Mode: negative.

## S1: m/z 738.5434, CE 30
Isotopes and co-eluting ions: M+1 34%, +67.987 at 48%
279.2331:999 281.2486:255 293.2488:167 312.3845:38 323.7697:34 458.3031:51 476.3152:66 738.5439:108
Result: Ion formula probably C42H77NO7P-. Eluted at 14.5 min.
Peak assignments: 738.5439: precursor; 476.3152: C24H47NO6P-; 458.3031: C24H45NO5P-; 293.2488: C19H33O2-; 281.2486: C18H33O2-; 279.2331: C18H31O2-

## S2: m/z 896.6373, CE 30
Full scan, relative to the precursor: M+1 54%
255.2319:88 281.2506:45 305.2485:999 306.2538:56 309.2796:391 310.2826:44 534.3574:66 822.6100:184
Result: C50H91NO10P-; most likely C48H88NO8P as [M+CH3COO]-. No structure assigned. Eluted at 14.5 min.
Peak assignments: 534.3574: C27H53NO7P-; 309.2796: C20H37O2-; 305.2485: C20H33O2-

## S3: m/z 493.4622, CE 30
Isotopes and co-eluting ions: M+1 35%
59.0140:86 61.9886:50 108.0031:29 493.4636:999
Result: Composition C32H61O3-; not identified further. Eluted at 14.5 min.
Peak assignments: 493.4636: precursor; 59.0140: C2H3O2-

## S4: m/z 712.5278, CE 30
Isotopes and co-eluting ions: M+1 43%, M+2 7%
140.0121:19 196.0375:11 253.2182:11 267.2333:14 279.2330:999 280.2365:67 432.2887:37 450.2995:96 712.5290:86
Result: C40H75NO7P-; most likely C40H76NO7P as [M-H]-. No structure assigned. Eluted at 14.5 min.
Peak assignments: 712.5290: precursor; 450.2995: C22H45NO6P-; 279.2330: C18H31O2-

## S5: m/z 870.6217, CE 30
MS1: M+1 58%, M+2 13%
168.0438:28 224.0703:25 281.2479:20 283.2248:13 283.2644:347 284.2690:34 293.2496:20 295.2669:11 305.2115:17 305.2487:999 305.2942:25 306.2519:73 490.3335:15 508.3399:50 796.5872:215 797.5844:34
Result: Lipid: PC 18:0_20:3 (C46H86NO8P, [M+CH3COO]-). Eluted at 14.5 min.
Peak assignments: 796.5872: C45H83NO8P- loss of C3H6O2; 508.3399: C25H51NO7P-; 305.2487: C20H33O2-; 283.2644: C18H35O2-

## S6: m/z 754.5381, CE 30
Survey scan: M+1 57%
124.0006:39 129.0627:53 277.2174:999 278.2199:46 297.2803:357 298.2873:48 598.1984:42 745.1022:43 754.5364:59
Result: C42H77NO8P-; most likely C42H78NO8P as [M-H]-. No structure assigned. Eluted at 14.5 min.
Peak assignments: 754.5364: precursor; 297.2803: C19H37O2-; 277.2174: C18H29O2-

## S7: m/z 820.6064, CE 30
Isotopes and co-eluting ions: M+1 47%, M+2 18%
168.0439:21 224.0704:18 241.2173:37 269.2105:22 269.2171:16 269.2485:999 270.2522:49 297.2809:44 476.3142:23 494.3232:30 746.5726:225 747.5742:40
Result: [M+CH3COO]- of PC 17:0_17:0, C42H84NO8P (rule-based lipid annotation). Eluted at 14.6 min.
Peak assignments: 746.5726: C41H81NO8P- loss of C3H6O2; 297.2809: C19H37O2-; 269.2485: C17H33O2-

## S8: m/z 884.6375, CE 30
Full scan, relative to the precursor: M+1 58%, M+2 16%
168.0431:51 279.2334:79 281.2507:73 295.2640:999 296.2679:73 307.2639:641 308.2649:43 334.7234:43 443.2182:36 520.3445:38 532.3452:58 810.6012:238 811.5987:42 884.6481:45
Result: PC 19:1_20:2, C47H88NO8P, [M+CH3COO]-; phosphatidylcholine by its class-specific fragments. Double-bond positions are not determined. Eluted at 14.6 min.
Peak assignments: 884.6481: precursor; 810.6012: C46H85NO8P- loss of C3H6O2; 307.2639: C20H35O2-; 295.2640: C19H35O2-; 279.2334: C18H31O2-; 168.0431: C4H11NO4P-

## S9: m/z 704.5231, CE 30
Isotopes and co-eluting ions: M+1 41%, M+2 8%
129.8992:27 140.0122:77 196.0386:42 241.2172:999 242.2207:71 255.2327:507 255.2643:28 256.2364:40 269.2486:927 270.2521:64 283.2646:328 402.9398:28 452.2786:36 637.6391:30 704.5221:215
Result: Level 3: PE 33:0 | C38H76NO8P | [M-H]-. Only the total of carbons and double bonds is known. Eluted at 14.6 min.
Peak assignments: 704.5221: precursor; 283.2646: C18H35O2-; 269.2486: C17H33O2-; 255.2327: C16H31O2-; 241.2172: C15H29O2-; 196.0386: C5H11NO5P-; 140.0122: C2H7NO4P-

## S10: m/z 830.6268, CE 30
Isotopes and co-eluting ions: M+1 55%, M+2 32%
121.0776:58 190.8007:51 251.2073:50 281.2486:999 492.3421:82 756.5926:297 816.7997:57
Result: C46H89NO9P-; most likely C44H86NO7P as [M+CH3COO]-. No structure assigned. Eluted at 14.7 min.
Peak assignments: 756.5926: C43H83NO7P- loss of C3H6O2; 281.2486: C18H33O2-

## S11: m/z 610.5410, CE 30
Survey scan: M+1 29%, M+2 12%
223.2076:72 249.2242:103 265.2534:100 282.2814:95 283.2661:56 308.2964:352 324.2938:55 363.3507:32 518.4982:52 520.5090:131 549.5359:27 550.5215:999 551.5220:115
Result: C37H72NO5-; most likely C35H69NO3 as [M+CH3COO]-. No structure assigned. Eluted at 14.7 min.
Peak assignments: 550.5215: C35H68NO3- loss of C2H4O2; 520.5090: C34H66NO2- loss of C3H6O3; 308.2964: C20H38NO-; 265.2534: C18H33O-; 223.2076: C15H27O-

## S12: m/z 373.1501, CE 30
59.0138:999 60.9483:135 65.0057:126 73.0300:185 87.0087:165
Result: Composition C17H25O9-; not identified further. Eluted at 14.7 min.
Peak assignments: 87.0087: C3H3O3-; 73.0300: C3H5O2-; 59.0138: C2H3O2-

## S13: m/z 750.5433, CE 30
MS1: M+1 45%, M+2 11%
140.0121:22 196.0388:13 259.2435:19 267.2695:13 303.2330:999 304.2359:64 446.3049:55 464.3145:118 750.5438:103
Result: C43H77NO7P-; most likely C43H78NO7P as [M-H]-. No structure assigned. Eluted at 14.8 min.
Peak assignments: 750.5438: precursor; 464.3145: C23H47NO6P-; 446.3049: C23H45NO5P-; 303.2330: C20H31O2-

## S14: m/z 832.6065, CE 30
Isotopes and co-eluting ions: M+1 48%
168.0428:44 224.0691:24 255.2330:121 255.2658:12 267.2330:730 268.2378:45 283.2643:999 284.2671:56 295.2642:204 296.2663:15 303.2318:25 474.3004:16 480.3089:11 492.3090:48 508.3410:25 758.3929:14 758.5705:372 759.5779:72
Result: Head-group and chain ions give phosphatidylcholine: PC 17:1_18:0, C43H84NO8P, [M+CH3COO]-. Chain lengths come from the fragments; sn-positions and double-bond positions are open. Eluted at 14.8 min.
Peak assignments: 758.5705: C42H81NO8P- loss of C3H6O2; 492.3090: C24H47NO7P-; 295.2642: C19H35O2-; 283.2643: C18H35O2-; 267.2330: C17H31O2-; 255.2330: C16H31O2-; 168.0428: C4H11NO4P-

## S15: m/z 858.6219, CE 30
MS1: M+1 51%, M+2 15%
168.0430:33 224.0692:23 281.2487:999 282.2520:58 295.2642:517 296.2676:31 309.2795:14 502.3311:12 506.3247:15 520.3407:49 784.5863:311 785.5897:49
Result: Head-group and chain ions give phosphatidylcholine: PC 18:1_19:1, C45H86NO8P, [M+CH3COO]-. Eluted at 14.8 min.
Peak assignments: 784.5863: C44H83NO8P- loss of C3H6O2; 520.3407: C26H51NO7P-; 295.2642: C19H35O2-; 281.2487: C18H33O2-

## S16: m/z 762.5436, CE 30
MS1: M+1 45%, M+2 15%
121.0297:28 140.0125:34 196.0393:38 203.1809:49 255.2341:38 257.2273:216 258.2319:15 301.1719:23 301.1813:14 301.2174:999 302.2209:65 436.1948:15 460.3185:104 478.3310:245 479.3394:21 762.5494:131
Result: C44H77NO7P-; most likely C44H78NO7P as [M-H]-. No structure assigned. Eluted at 14.9 min.
Peak assignments: 762.5494: precursor; 478.3310: C24H49NO6P-; 460.3185: C24H47NO5P-; 301.2174: C20H29O2-; 257.2273: C19H29-; 203.1809: C15H23-

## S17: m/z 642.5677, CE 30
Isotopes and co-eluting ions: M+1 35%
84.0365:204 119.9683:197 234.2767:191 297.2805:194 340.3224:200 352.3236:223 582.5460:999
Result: C38H76NO6-; most likely C36H73NO4 as [M+CH3COO]-. No structure assigned. Class: Sphingolipids. Eluted at 14.9 min.
Peak assignments: 582.5460: C36H72NO4- loss of C2H4O2; 340.3224: C21H42NO2-; 297.2805: C19H37O2-

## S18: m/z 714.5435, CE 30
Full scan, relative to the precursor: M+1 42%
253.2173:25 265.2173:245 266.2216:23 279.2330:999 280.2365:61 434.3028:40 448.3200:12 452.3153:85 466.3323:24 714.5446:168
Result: C40H77NO7P-; most likely C40H78NO7P as [M-H]-. No structure assigned. Eluted at 14.9 min.
Peak assignments: 714.5446: precursor; 452.3153: C22H47NO6P-; 279.2330: C18H31O2-; 265.2173: C17H29O2-

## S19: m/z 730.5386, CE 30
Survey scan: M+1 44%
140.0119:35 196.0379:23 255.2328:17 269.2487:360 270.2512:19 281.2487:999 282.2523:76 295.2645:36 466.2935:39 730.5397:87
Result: Head-group and chain ions give phosphatidylethanolamine: PE 17:0_18:1, C40H78NO8P, [M-H]-. Chain lengths come from the fragments; sn-positions and double-bond positions are open. Eluted at 14.9 min.
Peak assignments: 730.5397: precursor; 281.2487: C18H33O2-; 269.2487: C17H33O2-

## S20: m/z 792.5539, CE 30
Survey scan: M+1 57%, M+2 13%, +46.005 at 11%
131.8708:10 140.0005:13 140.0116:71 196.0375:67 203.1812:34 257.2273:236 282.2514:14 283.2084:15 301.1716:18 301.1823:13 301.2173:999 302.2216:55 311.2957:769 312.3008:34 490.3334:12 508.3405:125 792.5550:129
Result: Level 3: PE 20:0_20:5 | C45H80NO8P | [M-H]-. Double-bond positions are not determined. Eluted at 14.9 min.
Peak assignments: 792.5550: precursor; 508.3405: C25H51NO7P-; 311.2957: C20H39O2-; 301.2173: C20H29O2-; 257.2273: C19H29-; 196.0375: C5H11NO5P-; 140.0116: C2H7NO4P-

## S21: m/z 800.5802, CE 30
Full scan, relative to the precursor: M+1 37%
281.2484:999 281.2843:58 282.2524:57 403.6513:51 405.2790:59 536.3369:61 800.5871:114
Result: Composition C44H83NO9P-; not identified further. Eluted at 14.9 min.
Peak assignments: 800.5871: precursor; 536.3369: C26H51NO8P-; 405.2790: C28H37O2-; 281.2843: C19H37O-; 281.2484: C18H33O2-

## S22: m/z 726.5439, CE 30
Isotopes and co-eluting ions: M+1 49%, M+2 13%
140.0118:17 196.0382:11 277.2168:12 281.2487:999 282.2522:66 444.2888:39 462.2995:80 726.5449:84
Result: [M-H]- of PE O-36:3, C41H78NO7P. Eluted at 15.0 min.
Peak assignments: 726.5449: precursor; 462.2995: C23H45NO6P-; 281.2487: C18H33O2-

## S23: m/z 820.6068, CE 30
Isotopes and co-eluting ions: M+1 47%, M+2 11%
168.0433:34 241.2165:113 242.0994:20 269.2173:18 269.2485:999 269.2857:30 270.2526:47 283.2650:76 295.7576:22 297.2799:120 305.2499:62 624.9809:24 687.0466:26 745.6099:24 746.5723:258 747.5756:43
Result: PC 17:0_17:0, C42H84NO8P, [M+CH3COO]-; phosphatidylcholine by its class-specific fragments. Branching and the place of the chain on the backbone are not determined. Eluted at 15.0 min.
Peak assignments: 746.5723: C41H81NO8P- loss of C3H6O2; 297.2799: C19H37O2-; 283.2650: C18H35O2-; 269.2485: C17H33O2-; 241.2165: C15H29O2-

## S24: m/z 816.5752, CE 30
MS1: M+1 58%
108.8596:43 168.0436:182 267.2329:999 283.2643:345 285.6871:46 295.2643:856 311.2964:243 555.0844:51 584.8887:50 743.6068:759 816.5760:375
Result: Ion formula probably C44H83NO10P-. Eluted at 15.0 min.
Peak assignments: 816.5760: precursor; 311.2964: C20H39O2-; 295.2643: C19H35O2-; 283.2643: C18H35O2-; 267.2329: C17H31O2-; 168.0436: C4H11NO4P-

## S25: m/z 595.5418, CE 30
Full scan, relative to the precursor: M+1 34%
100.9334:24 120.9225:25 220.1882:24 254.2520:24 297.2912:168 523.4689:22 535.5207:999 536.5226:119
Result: C36H71N2O4-; most likely C34H68N2O2 as [M+CH3COO]-. No structure assigned. Eluted at 15.0 min.
Structure candidates for C34H68N2O2 [M+CH3COO]-, most likely first: N-[2-(hexadecanoylamino)ethyl]hexadecanamide, CCCCCCCCCCCCCCCC(=O)NCCNC(=O)CCCCCCCCCCCCCCC 50%; N-[4-(tetradecanoylamino)butyl]hexadecanamide, CCCCCCCCCCCCCCCC(=O)NCCCCNC(=O)CCCCCCCCCCCCC 5%; none of these 45%
Peak assignments: 535.5207: C34H67N2O2- loss of C2H4O2; 297.2912: C18H37N2O-

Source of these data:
Organism or sample type: Caenorhabditis elegans
Instrument: Thermo Orbitrap ID-X Tribrid
Genotype: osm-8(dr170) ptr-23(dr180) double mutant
Method: negative mode lipidomics, C18
Medium: NGM plates with OP50, 51 mM NaCl
Material: whole worms (day 1 adults)
Time: day 1 adult
Sample metadata: sample source: C.Elegans tissue
Dataset: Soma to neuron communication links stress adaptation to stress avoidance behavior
